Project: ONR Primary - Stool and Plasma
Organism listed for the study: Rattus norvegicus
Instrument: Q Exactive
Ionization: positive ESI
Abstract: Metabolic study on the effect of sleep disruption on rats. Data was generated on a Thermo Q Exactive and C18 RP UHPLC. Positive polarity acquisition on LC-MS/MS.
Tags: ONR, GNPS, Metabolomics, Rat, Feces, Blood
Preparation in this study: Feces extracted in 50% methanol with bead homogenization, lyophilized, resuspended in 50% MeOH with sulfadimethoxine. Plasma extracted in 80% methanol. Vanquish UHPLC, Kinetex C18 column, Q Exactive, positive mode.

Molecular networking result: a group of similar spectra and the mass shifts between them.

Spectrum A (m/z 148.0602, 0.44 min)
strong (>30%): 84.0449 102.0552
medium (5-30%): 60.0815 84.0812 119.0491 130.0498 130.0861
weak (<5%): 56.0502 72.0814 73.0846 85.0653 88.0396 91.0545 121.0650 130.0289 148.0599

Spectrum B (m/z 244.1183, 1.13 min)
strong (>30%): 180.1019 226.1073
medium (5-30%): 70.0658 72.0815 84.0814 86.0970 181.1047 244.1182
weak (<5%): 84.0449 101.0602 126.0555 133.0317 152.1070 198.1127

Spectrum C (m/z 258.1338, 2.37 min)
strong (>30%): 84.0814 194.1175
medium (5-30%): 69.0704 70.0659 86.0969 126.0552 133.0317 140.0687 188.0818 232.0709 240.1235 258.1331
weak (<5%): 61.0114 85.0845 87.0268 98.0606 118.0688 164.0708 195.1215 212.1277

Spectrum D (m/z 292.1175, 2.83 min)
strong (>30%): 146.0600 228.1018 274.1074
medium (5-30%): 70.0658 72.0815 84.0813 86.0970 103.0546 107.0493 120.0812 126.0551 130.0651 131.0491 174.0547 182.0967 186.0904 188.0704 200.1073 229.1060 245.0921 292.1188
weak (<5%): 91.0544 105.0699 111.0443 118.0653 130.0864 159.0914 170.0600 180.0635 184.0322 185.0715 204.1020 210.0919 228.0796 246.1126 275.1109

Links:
B vs A: delta m/z 96.0581, +C6H8O
C vs B: delta m/z 14.0154, +CH2
D vs B: delta m/z 47.9991, +C4

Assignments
A: [M+H]+ of C5H9NO4. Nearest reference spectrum glutamic acid, NC(CCC(=O)O)C(=O)O; the fit is partial, so an isomer is as likely.
B: C11H18NO5+; most likely C11H17NO5 as [M+H]+. No structure assigned.
C: Ion formula C12H20NO5+; adduct and structure open. This ion alone may not settle the call.
D: Fragments: 274.1074 C15H16NO4+, 228.1018 C14H14NO2+. Ion formula C15H18NO5+; adduct and structure open. Class: Carboxylic acids and derivatives. Confidence 0.99.
